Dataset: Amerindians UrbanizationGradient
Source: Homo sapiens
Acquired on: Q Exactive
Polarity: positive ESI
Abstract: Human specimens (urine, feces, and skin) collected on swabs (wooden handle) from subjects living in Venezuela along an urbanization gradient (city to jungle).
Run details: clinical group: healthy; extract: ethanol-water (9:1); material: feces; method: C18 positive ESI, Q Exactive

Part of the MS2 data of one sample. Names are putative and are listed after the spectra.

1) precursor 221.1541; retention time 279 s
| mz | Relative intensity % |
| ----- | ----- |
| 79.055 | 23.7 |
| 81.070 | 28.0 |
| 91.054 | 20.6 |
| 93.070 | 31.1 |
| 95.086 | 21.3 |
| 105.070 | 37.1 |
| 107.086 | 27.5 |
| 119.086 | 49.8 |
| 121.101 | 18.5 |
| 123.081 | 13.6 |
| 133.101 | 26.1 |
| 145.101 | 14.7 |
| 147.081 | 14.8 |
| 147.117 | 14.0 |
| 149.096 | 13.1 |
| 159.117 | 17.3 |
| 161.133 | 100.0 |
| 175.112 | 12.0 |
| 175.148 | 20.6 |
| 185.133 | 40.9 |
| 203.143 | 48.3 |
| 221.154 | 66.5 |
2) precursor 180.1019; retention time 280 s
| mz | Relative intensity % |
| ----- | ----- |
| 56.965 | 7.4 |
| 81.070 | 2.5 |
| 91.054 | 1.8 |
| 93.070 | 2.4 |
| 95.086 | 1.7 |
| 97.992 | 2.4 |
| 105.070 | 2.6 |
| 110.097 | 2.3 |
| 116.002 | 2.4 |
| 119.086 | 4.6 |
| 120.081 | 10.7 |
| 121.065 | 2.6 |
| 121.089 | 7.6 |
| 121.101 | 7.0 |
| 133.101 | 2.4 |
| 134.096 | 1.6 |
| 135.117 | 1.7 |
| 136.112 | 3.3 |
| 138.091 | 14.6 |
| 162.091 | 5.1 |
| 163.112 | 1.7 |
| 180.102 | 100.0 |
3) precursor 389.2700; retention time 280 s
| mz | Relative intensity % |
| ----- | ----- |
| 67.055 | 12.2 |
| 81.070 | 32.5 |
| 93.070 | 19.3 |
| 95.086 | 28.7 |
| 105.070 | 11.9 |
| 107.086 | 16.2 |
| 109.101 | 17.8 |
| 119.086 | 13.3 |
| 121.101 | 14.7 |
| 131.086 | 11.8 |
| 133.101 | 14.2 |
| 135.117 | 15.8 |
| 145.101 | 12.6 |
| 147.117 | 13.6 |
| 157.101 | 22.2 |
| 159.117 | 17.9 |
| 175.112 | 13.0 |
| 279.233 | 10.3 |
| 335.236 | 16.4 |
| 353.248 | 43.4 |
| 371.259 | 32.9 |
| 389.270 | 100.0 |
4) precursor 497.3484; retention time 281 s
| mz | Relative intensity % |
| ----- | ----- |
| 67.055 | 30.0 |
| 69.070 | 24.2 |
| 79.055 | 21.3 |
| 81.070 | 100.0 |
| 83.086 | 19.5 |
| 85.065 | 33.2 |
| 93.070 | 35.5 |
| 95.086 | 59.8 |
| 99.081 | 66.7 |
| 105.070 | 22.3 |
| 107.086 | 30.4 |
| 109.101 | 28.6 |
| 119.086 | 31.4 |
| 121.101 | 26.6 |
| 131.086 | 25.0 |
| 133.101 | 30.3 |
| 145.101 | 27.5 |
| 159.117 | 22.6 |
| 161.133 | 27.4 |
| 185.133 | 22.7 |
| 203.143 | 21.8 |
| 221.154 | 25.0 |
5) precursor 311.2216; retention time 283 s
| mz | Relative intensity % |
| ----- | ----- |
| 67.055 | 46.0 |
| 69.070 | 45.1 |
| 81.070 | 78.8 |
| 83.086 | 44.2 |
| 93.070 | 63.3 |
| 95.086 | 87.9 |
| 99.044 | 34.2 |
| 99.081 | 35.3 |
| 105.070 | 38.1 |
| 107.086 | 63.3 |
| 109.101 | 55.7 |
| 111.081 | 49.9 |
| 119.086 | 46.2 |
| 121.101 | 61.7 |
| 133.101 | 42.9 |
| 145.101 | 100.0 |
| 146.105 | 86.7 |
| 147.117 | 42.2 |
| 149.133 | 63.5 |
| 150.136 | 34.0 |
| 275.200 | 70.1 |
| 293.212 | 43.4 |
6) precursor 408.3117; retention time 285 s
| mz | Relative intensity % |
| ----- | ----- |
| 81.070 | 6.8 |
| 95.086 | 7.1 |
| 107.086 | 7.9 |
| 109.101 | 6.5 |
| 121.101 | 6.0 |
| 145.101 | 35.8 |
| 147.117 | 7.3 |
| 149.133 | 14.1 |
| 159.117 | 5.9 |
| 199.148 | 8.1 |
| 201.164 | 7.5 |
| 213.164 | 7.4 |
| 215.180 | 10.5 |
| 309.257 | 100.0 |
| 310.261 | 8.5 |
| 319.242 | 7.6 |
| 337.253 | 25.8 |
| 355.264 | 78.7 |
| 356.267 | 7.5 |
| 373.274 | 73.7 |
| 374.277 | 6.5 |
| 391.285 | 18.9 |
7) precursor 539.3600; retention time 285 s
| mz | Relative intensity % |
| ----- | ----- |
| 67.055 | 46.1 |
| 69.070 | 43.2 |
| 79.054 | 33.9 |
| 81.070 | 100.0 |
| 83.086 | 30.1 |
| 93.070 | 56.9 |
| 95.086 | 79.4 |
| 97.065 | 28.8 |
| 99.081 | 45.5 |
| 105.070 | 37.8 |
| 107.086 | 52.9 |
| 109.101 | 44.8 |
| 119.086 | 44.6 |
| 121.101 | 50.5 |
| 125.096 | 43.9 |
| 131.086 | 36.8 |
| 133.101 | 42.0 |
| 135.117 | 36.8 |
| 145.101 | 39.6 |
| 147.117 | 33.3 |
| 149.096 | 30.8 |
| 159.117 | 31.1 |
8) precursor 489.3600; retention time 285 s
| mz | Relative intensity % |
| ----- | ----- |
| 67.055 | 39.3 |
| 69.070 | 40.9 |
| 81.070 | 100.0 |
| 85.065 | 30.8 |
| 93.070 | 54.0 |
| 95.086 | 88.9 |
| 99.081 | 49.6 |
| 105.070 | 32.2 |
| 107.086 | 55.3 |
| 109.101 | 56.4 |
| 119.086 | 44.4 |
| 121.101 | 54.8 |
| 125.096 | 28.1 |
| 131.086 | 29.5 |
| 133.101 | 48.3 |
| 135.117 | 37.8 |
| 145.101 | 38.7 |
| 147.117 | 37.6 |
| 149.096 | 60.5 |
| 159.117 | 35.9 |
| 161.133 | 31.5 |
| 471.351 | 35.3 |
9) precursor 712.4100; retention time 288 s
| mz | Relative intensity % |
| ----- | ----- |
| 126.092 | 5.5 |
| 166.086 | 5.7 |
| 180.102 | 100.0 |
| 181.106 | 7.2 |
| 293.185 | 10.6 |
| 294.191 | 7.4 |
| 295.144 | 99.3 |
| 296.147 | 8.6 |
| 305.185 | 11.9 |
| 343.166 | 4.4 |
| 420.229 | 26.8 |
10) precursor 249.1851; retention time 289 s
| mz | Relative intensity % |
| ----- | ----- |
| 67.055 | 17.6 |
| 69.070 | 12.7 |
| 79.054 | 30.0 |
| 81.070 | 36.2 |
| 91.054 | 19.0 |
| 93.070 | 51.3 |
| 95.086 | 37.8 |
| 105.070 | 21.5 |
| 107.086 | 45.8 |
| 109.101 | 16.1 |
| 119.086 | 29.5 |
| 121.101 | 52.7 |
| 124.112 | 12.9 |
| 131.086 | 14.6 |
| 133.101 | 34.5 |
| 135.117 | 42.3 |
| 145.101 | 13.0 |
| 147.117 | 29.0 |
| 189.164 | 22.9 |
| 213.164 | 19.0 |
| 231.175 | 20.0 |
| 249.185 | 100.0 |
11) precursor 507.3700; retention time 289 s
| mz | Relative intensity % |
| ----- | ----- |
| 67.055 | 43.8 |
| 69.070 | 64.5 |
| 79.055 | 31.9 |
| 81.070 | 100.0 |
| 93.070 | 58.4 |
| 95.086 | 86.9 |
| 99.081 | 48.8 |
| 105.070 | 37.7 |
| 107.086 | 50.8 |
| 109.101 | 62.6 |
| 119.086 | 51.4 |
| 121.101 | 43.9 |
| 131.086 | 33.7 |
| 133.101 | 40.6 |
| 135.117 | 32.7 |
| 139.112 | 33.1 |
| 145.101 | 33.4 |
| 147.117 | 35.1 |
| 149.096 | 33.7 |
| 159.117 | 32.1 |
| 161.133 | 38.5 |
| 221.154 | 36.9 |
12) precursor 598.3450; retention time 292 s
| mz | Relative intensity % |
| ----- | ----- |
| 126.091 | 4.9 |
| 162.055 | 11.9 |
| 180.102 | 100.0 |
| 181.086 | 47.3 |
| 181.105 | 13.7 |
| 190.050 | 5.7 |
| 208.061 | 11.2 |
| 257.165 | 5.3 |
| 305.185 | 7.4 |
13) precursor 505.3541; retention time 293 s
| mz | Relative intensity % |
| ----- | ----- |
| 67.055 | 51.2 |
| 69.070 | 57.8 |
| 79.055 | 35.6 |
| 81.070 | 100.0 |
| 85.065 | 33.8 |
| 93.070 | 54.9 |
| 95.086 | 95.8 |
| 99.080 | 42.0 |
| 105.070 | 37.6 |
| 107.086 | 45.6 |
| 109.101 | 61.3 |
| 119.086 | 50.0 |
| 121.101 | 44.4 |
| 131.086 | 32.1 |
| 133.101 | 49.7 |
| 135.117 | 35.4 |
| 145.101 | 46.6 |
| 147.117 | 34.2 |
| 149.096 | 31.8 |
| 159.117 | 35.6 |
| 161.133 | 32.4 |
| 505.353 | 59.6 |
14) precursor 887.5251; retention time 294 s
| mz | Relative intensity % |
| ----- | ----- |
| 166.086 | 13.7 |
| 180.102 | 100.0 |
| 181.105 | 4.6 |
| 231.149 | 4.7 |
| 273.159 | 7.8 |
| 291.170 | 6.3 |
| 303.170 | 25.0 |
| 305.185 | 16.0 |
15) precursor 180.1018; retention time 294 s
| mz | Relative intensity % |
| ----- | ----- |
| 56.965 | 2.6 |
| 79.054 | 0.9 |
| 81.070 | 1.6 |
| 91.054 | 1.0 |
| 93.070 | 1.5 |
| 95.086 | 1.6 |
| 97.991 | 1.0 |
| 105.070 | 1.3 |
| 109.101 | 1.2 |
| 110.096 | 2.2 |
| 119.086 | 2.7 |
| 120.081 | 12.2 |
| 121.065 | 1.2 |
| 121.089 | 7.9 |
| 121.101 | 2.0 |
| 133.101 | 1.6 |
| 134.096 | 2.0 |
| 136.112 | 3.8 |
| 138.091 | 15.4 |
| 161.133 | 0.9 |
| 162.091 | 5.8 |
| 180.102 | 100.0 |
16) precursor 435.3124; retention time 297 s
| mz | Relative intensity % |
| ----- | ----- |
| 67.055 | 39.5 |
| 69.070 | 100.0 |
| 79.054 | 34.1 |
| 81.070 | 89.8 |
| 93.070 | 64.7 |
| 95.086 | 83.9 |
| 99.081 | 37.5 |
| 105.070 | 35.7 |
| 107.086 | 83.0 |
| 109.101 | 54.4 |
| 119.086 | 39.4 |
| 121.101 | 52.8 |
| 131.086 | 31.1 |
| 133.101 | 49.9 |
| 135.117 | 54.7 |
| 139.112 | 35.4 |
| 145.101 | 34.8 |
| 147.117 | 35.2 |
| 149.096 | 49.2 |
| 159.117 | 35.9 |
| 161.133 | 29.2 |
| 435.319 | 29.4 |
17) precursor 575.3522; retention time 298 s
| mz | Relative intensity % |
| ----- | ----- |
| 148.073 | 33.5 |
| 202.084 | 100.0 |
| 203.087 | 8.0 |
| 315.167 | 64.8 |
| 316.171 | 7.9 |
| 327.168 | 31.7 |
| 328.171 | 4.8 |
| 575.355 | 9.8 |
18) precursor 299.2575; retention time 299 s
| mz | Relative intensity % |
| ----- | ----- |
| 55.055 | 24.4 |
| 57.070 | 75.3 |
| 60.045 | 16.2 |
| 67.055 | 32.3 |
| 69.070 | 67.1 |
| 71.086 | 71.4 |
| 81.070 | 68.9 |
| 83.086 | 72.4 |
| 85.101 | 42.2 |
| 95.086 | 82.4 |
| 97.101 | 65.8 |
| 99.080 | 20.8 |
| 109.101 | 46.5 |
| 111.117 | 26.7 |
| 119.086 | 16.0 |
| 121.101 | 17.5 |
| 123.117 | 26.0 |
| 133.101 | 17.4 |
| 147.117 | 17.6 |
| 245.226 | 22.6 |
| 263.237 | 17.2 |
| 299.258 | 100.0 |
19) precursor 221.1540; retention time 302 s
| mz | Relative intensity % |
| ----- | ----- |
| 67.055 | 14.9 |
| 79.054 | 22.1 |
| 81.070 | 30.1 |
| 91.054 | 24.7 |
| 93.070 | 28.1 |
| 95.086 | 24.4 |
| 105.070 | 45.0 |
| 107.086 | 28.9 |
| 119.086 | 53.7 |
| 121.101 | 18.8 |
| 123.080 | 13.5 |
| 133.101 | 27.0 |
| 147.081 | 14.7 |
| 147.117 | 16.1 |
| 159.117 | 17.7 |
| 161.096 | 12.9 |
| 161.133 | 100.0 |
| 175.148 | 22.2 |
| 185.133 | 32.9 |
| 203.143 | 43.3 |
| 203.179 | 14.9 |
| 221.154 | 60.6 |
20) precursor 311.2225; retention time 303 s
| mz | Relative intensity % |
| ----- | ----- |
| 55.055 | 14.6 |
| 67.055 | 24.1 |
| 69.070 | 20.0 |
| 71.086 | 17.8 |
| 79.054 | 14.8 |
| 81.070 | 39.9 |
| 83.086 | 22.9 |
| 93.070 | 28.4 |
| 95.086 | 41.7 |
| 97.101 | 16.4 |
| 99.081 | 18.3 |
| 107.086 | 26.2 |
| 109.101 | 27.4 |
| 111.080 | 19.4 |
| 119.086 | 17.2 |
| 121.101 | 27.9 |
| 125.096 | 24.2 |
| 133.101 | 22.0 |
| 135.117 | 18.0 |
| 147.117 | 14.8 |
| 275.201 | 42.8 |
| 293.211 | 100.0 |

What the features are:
1 (221.1541): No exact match. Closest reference: Walleminone, C=C1CC(O)C(O)C(C)C(=O)CC2C1CC2(C)C ([M+H-H2O]+ 235.1693), shifted by -14.0157 (-CH2). Ion formula C14H21O2+. The formula is firmer than the structure. Possibly an in-source product of 4.
Fragment ions: m/z 79.055 C6H7+ | m/z 81.070 C6H9+ | m/z 91.054 C7H7+ | m/z 93.070 C7H9+ | m/z 95.086 C7H11+ | m/z 105.070 C8H9+ | m/z 107.086 C8H11+ | m/z 119.086 C9H11+ | m/z 123.081 C8H11O+ (C6H10O lost) | m/z 145.101 C11H13+ (C3H8O2 lost) | m/z 147.081 C10H11O+ (C4H10O lost) | m/z 147.117 C11H15+ (C3H6O2 lost) | m/z 149.096 C10H13O+ (C4H8O lost) | m/z 159.117 C12H15+ (C2H6O2 lost) | m/z 161.133 C12H17+ (C2H4O2 lost) | m/z 175.112 C12H15O+ (C2H6O lost) | m/z 175.148 C13H19+ (CH2O2 lost) | m/z 185.133 C14H17+ (2 H2O lost) | m/z 203.143 C14H19O+ (H2O lost) | m/z 221.154 C14H21O2+ (precursor)
2 (180.1019): Composition C10H14NO2+; not identified further. (p = 0.99).
Fragment ions: m/z 81.070 C6H9+ (C4H5NO2 lost) | m/z 91.054 C7H7+ (C3H7NO2 lost) | m/z 93.070 C7H9+ (C3H5NO2 lost) | m/z 95.086 C7H11+ (C3H3NO2 lost) | m/z 105.070 C8H9+ (C2H5NO2 lost) | m/z 110.097 C7H12N+ (C3H2O2 lost) | m/z 119.086 C9H11+ (CH3NO2 lost) | m/z 120.081 C8H10N+ (C2H4O2 lost) | m/z 121.065 C8H9O+ (C2H5NO lost) | m/z 134.096 C9H12N+ (CH2O2 lost) | m/z 136.112 C9H14N+ (CO2 lost) | m/z 138.091 C8H12NO+ (C2H2O lost) | m/z 162.091 C10H12NO+ (H2O lost) | m/z 180.102 C10H14NO2+ (precursor)
3 (389.2700): Composition C24H37O4+; not identified further. Likely class: Steroids and steroid derivatives.
Structure candidates, most likely first: CC(CCC(=O)O)C1CCC2C3C(=O)C(O)C4CC(O)CCC4(C)C3CCC12C as [M+H-H2O]+ 0.30 | 9(11),(5beta)-Cholenic acid-3alpha-ol-12-one, CC(CCC(=O)O)C1CCC2C3CCC4CC(O)CCC4(C)C3=CC(=O)C12C as [M+H]+ 0.07 | 3beta-Hydroxy-11-oxo-5beta-chol-8-en-24-oic Acid, CC(CCC(=O)O)C1CCC2C3=C(C(=O)CC21C)C1(C)CCC(O)CC1CC3 as [M+H]+ 0.05 | 3,6-Diketocholanic acid, CC(CCC(=O)O)C1CCC2C3CC(=O)C4CC(=O)CCC4(C)C3CCC12C as [M+H]+ 0.04 | none of these 0.54
Fragment ions: m/z 67.055 C5H7+ | m/z 81.070 C6H9+ | m/z 93.070 C7H9+ | m/z 95.086 C7H11+ | m/z 105.070 C8H9+ | m/z 107.086 C8H11+ | m/z 109.101 C8H13+ | m/z 119.086 C9H11+ | m/z 131.086 C10H11+ | m/z 135.117 C10H15+ | m/z 145.101 C11H13+ | m/z 147.117 C11H15+ | m/z 157.101 C12H13+ | m/z 159.117 C12H15+ | m/z 175.112 C12H15O+ | m/z 279.233 C18H31O2+ | m/z 335.236 C24H31O+ (3 H2O lost) | m/z 353.248 C24H33O2+ (2 H2O lost) | m/z 371.259 C24H35O3+ (H2O lost) | m/z 389.270 C24H37O4+ (precursor)
4 (497.3484): Best formula C28H48O7 as [M+H]+; not identified further.
Fragment ions: m/z 67.055 C5H7+ | m/z 69.070 C5H9+ | m/z 79.055 C6H7+ | m/z 81.070 C6H9+ | m/z 83.086 C6H11+ | m/z 85.065 C5H9O+ | m/z 93.070 C7H9+ | m/z 95.086 C7H11+ | m/z 99.081 C6H11O+ | m/z 105.070 C8H9+ | m/z 107.086 C8H11+ | m/z 109.101 C8H13+ | m/z 119.086 C9H11+ | m/z 131.086 C10H11+ | m/z 145.101 C11H13+ | m/z 159.117 C12H15+ | m/z 161.133 C12H17+ | m/z 185.133 C14H17+ | m/z 203.143 C14H19O+ | m/z 221.154 C14H21O2+
5 (311.2216): Composition C18H31O4+; not identified further. (p = 1.00).
Fragment ions: m/z 67.055 C5H7+ | m/z 69.070 C5H9+ | m/z 81.070 C6H9+ | m/z 83.086 C6H11+ | m/z 93.070 C7H9+ | m/z 95.086 C7H11+ | m/z 99.044 C5H7O2+ | m/z 99.081 C6H11O+ | m/z 105.070 C8H9+ | m/z 107.086 C8H11+ | m/z 109.101 C8H13+ | m/z 111.081 C7H11O+ | m/z 119.086 C9H11+ | m/z 145.101 C11H13+ | m/z 147.117 C11H15+ | m/z 149.133 C11H17+ | m/z 275.200 C18H27O2+ (2 H2O lost) | m/z 293.212 C18H29O3+ (H2O lost)
6 (408.3117): Tentative: 12-Ketolithocholic acid (C24H38O4, [M+NH4]+), CC(CCC(=O)O)C1CCC2C3CCC4CC(O)CCC4(C)C3CC(=O)C12C, or a close isomer. Compound class: Lipids and lipid-like molecules / Steroids and steroid derivatives.
Fragment ions: m/z 81.070 C6H9+ | m/z 95.086 C7H11+ | m/z 107.086 C8H11+ | m/z 109.101 C8H13+ | m/z 145.101 C11H13+ | m/z 147.117 C11H15+ | m/z 149.133 C11H17+ | m/z 159.117 C12H15+ | m/z 199.148 C15H19+ | m/z 201.164 C15H21+ | m/z 213.164 C16H21+ | m/z 215.180 C16H23+ | m/z 309.257 C23H33+ (CH9NO4 lost) | m/z 337.253 C24H33O+ (H9NO3 lost) | m/z 355.264 C24H35O2+ (2 H2O + NH3 lost) | m/z 373.274 C24H37O3+ (H2O + NH3 lost) | m/z 391.285 C24H39O4+ (NH3 lost)
7 (539.3600): Composition C30H51O8+; not identified further. This ion alone may not settle the call. (p = 0.93).
Fragment ions: m/z 67.055 C5H7+ | m/z 69.070 C5H9+ | m/z 79.054 C6H7+ | m/z 81.070 C6H9+ | m/z 83.086 C6H11+ | m/z 93.070 C7H9+ | m/z 95.086 C7H11+ | m/z 97.065 C6H9O+ | m/z 99.081 C6H11O+ | m/z 105.070 C8H9+ | m/z 107.086 C8H11+ | m/z 109.101 C8H13+ | m/z 119.086 C9H11+ | m/z 125.096 C8H13O+ | m/z 131.086 C10H11+ | m/z 135.117 C10H15+ | m/z 145.101 C11H13+ | m/z 147.117 C11H15+ | m/z 149.096 C10H13O+ | m/z 159.117 C12H15+
8 (489.3600): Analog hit: alisol A 24-acetate | CC(=O)OC(C(O)CC(C)C1=C2CC(O)C3C4(C)CCC(=O)C(C)(C)C4CCC3(C)C2(C)CC1)C(C)(C)O | [M+H-H2O]+ | delta -26.0157 | -C2H2. Ion formula C30H49O5+. The link is tentative.
Fragment ions: m/z 67.055 C5H7+ | m/z 69.070 C5H9+ | m/z 81.070 C6H9+ | m/z 85.065 C5H9O+ | m/z 93.070 C7H9+ | m/z 95.086 C7H11+ | m/z 99.081 C6H11O+ | m/z 105.070 C8H9+ | m/z 107.086 C8H11+ | m/z 109.101 C8H13+ | m/z 119.086 C9H11+ | m/z 125.096 C8H13O+ | m/z 131.086 C10H11+ | m/z 135.117 C10H15+ | m/z 145.101 C11H13+ | m/z 147.117 C11H15+ | m/z 149.096 C10H13O+ | m/z 159.117 C12H15+ | m/z 161.133 C12H17+
9 (712.4100): No annotation.
10 (249.1851): Composition C16H25O2+; not identified further. (p = 1.00).
Fragment ions: m/z 67.055 C5H7+ | m/z 69.070 C5H9+ | m/z 79.054 C6H7+ | m/z 81.070 C6H9+ | m/z 91.054 C7H7+ | m/z 93.070 C7H9+ | m/z 95.086 C7H11+ | m/z 105.070 C8H9+ | m/z 107.086 C8H11+ | m/z 109.101 C8H13+ | m/z 119.086 C9H11+ | m/z 131.086 C10H11+ | m/z 135.117 C10H15+ | m/z 145.101 C11H13+ | m/z 147.117 C11H15+ | m/z 189.164 C14H21+ (C2H4O2 lost) | m/z 213.164 C16H21+ (2 H2O lost) | m/z 231.175 C16H23O+ (H2O lost) | m/z 249.185 C16H25O2+ (precursor)
11 (507.3700): Composition C30H51O6+; not identified further. (p = 1.00).
Fragment ions: m/z 67.055 C5H7+ | m/z 69.070 C5H9+ | m/z 79.055 C6H7+ | m/z 81.070 C6H9+ | m/z 93.070 C7H9+ | m/z 95.086 C7H11+ | m/z 99.081 C6H11O+ | m/z 105.070 C8H9+ | m/z 107.086 C8H11+ | m/z 109.101 C8H13+ | m/z 119.086 C9H11+ | m/z 131.086 C10H11+ | m/z 135.117 C10H15+ | m/z 139.112 C9H15O+ | m/z 145.101 C11H13+ | m/z 147.117 C11H15+ | m/z 149.096 C10H13O+ | m/z 159.117 C12H15+ | m/z 161.133 C12H17+ | m/z 221.154 C14H21O2+
12 (598.3450): No annotation.
13 (505.3541): Composition C30H49O6+; not identified further.
Fragment ions: m/z 67.055 C5H7+ | m/z 69.070 C5H9+ | m/z 79.055 C6H7+ | m/z 81.070 C6H9+ | m/z 85.065 C5H9O+ | m/z 93.070 C7H9+ | m/z 95.086 C7H11+ | m/z 99.080 C6H11O+ | m/z 105.070 C8H9+ | m/z 107.086 C8H11+ | m/z 109.101 C8H13+ | m/z 119.086 C9H11+ | m/z 131.086 C10H11+ | m/z 135.117 C10H15+ | m/z 145.101 C11H13+ | m/z 147.117 C11H15+ | m/z 149.096 C10H13O+ | m/z 159.117 C12H15+ | m/z 161.133 C12H17+ | m/z 505.353 C30H49O6+ (precursor)
14 (887.5251): No annotation.
15 (180.1018): Composition C10H14NO2+; not identified further. (p = 0.99) May be an in-source fragment of 12.
Fragment ions: m/z 79.054 C6H7+ | m/z 81.070 C6H9+ (C4H5NO2 lost) | m/z 91.054 C7H7+ (C3H7NO2 lost) | m/z 93.070 C7H9+ (C3H5NO2 lost) | m/z 95.086 C7H11+ (C3H3NO2 lost) | m/z 105.070 C8H9+ (C2H5NO2 lost) | m/z 109.101 C8H13+ (C2HNO2 lost) | m/z 110.096 C7H12N+ (C3H2O2 lost) | m/z 119.086 C9H11+ (CH3NO2 lost) | m/z 120.081 C8H10N+ (C2H4O2 lost) | m/z 121.065 C8H9O+ (C2H5NO lost) | m/z 134.096 C9H12N+ (CH2O2 lost) | m/z 136.112 C9H14N+ (CO2 lost) | m/z 138.091 C8H12NO+ (C2H2O lost) | m/z 162.091 C10H12NO+ (H2O lost) | m/z 180.102 C10H14NO2+ (precursor)
16 (435.3124): Composition C26H43O5+; not identified further. (p = 0.92).
Fragment ions: m/z 67.055 C5H7+ | m/z 69.070 C5H9+ | m/z 79.054 C6H7+ | m/z 81.070 C6H9+ | m/z 93.070 C7H9+ | m/z 95.086 C7H11+ | m/z 99.081 C6H11O+ | m/z 105.070 C8H9+ | m/z 107.086 C8H11+ | m/z 109.101 C8H13+ | m/z 119.086 C9H11+ | m/z 131.086 C10H11+ | m/z 135.117 C10H15+ | m/z 139.112 C9H15O+ | m/z 145.101 C11H13+ | m/z 147.117 C11H15+ | m/z 149.096 C10H13O+ | m/z 159.117 C12H15+ | m/z 161.133 C12H17+
17 (575.3522): No annotation.
18 (299.2575): Composition C18H35O3+; not identified further. Likely class: Fatty Acyls.
Fragment ions: m/z 55.055 C4H7+ | m/z 57.070 C4H9+ | m/z 67.055 C5H7+ | m/z 69.070 C5H9+ | m/z 71.086 C5H11+ | m/z 81.070 C6H9+ | m/z 83.086 C6H11+ | m/z 85.101 C6H13+ | m/z 95.086 C7H11+ | m/z 97.101 C7H13+ | m/z 99.080 C6H11O+ | m/z 109.101 C8H13+ | m/z 111.117 C8H15+ | m/z 119.086 C9H11+ | m/z 123.117 C9H15+ | m/z 147.117 C11H15+ | m/z 245.226 C18H29+ (3 H2O lost) | m/z 263.237 C18H31O+ (2 H2O lost) | m/z 299.258 C18H35O3+ (precursor)
19 (221.1540): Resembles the [M+H-H2O]+ spectrum of Walleminone (C=C1CC(O)C(O)C(C)C(=O)CC2C1CC2(C)C, m/z 235.1693); the precursor differs by -CH2. That gives C14H21O2+. The link is tentative.
Fragment ions: m/z 67.055 C5H7+ | m/z 79.054 C6H7+ | m/z 81.070 C6H9+ | m/z 91.054 C7H7+ | m/z 93.070 C7H9+ | m/z 95.086 C7H11+ | m/z 105.070 C8H9+ | m/z 107.086 C8H11+ | m/z 119.086 C9H11+ | m/z 123.080 C8H11O+ (C6H10O lost) | m/z 147.081 C10H11O+ (C4H10O lost) | m/z 147.117 C11H15+ (C3H6O2 lost) | m/z 159.117 C12H15+ (C2H6O2 lost) | m/z 161.096 C11H13O+ (C3H8O lost) | m/z 161.133 C12H17+ (C2H4O2 lost) | m/z 175.148 C13H19+ (CH2O2 lost) | m/z 185.133 C14H17+ (2 H2O lost) | m/z 203.143 C14H19O+ (H2O lost) | m/z 221.154 C14H21O2+ (precursor)
20 (311.2225): Composition C18H31O4+; not identified further.
Fragment ions: m/z 55.055 C4H7+ | m/z 67.055 C5H7+ | m/z 69.070 C5H9+ | m/z 71.086 C5H11+ | m/z 79.054 C6H7+ | m/z 81.070 C6H9+ | m/z 83.086 C6H11+ | m/z 93.070 C7H9+ | m/z 95.086 C7H11+ | m/z 97.101 C7H13+ | m/z 99.081 C6H11O+ | m/z 107.086 C8H11+ | m/z 109.101 C8H13+ | m/z 111.080 C7H11O+ | m/z 119.086 C9H11+ | m/z 125.096 C8H13O+ | m/z 135.117 C10H15+ | m/z 147.117 C11H15+ | m/z 275.201 C18H27O2+ (2 H2O lost) | m/z 293.211 C18H29O3+ (H2O lost)
